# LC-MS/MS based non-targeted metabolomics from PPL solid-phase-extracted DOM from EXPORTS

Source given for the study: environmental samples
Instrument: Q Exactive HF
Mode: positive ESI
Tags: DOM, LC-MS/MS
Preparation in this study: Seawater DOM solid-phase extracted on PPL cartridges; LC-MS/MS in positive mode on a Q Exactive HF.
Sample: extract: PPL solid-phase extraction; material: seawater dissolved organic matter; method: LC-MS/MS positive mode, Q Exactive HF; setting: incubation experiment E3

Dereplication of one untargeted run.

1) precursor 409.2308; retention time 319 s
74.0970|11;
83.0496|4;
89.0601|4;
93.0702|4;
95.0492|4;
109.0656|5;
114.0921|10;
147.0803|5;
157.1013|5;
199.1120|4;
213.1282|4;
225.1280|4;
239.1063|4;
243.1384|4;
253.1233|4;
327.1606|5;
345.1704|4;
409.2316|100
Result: Likely formula C19H34N2O6 ([M+Na]+, ion C19H34N2NaO6+). This ion alone may not settle the call.
Annotated peaks: m/z 409.2316 precursor; m/z 253.1233 C17H17O2+ (loss of C2H17N2NaO4); m/z 243.1384 C16H19O2+ (loss of C3H15N2NaO4); m/z 225.1280 C16H17O+ (loss of C3H17N2NaO5); m/z 213.1282 C15H17O+ (loss of C4H17N2NaO5); m/z 199.1120 C14H15O+; m/z 157.1013 C12H13+; m/z 147.0803 C10H11O+; m/z 114.0921 C6H12NO+; m/z 109.0656 C7H9O+; m/z 95.0492 C6H7O+; m/z 93.0702 C7H9+; m/z 89.0601 C4H9O2+; m/z 83.0496 C5H7O+; m/z 74.0970 C4H12N+

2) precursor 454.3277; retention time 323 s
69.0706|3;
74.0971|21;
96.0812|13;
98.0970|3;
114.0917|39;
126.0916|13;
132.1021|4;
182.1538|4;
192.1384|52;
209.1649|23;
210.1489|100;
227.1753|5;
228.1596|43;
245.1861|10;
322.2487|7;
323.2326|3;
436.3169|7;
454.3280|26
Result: The ion is C24H44N3O5+.
Annotated peaks: m/z 454.3280 precursor; m/z 245.1861 C12H25N2O3+; m/z 228.1596 C12H22NO3+; m/z 227.1753 C12H23N2O2+; m/z 210.1489 C12H20NO2+; m/z 209.1649 C12H21N2O+; m/z 192.1384 C12H18NO+; m/z 182.1538 C11H20NO+; m/z 126.0916 C7H12NO+; m/z 114.0917 C6H12NO+; m/z 96.0812 C6H10N+; m/z 74.0971 C4H12N+

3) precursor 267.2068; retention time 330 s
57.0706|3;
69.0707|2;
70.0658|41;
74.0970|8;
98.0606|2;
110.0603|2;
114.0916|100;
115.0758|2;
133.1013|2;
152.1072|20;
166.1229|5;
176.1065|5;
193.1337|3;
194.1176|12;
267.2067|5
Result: Likely formula C15H26N2O2 ([M+H]+, ion C15H27N2O2+).
Annotated peaks: m/z 267.2067 precursor; m/z 194.1176 C11H16NO2+ (loss of C4H11N); m/z 166.1229 C10H16NO+ (loss of C5H11NO); m/z 152.1072 C9H14NO+ (loss of C6H13NO); m/z 114.0916 C6H12NO+ (loss of C9H15NO); m/z 74.0970 C4H12N+ (loss of C11H15NO2); m/z 70.0658 C4H8N+ (loss of C11H19NO2)

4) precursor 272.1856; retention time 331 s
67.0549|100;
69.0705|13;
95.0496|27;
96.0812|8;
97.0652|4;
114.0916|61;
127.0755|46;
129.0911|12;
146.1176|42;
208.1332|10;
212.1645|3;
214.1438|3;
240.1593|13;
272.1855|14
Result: The ion is C14H26NO4+. Class: Fatty Acyls.
Annotated peaks: m/z 272.1855 precursor; m/z 240.1593 C13H22NO3+ (loss of CH4O); m/z 208.1332 C12H18NO2+ (loss of C2H8O2); m/z 146.1176 C7H16NO2+ (loss of C7H10O2); m/z 129.0911 C7H13O2+ (loss of C7H13NO2); m/z 127.0755 C7H11O2+ (loss of C7H15NO2); m/z 114.0916 C6H12NO+ (loss of C8H14O3); m/z 97.0652 C6H9O+ (loss of C8H17NO3); m/z 96.0812 C6H10N+ (loss of C8H16O4); m/z 95.0496 C6H7O+ (loss of C8H19NO3); m/z 69.0705 C5H9+; m/z 67.0549 C5H7+

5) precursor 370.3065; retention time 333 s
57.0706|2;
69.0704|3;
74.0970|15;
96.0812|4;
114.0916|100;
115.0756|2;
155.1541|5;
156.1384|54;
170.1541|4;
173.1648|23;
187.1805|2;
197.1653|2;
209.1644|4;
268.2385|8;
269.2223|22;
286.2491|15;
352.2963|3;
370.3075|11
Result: Likely formula C20H39N3O3 ([M+H]+, ion C20H40N3O3+).
Annotated peaks: m/z 370.3075 precursor; m/z 286.2491 C15H32N3O2+ (loss of C5H8O); m/z 269.2223 C15H29N2O2+ (loss of C5H11NO); m/z 268.2385 C15H30N3O+ (loss of C5H10O2); m/z 173.1648 C9H21N2O+ (loss of C11H19NO2); m/z 170.1541 C10H20NO+; m/z 156.1384 C9H18NO+; m/z 155.1541 C9H19N2+; m/z 114.0916 C6H12NO+; m/z 74.0970 C4H12N+
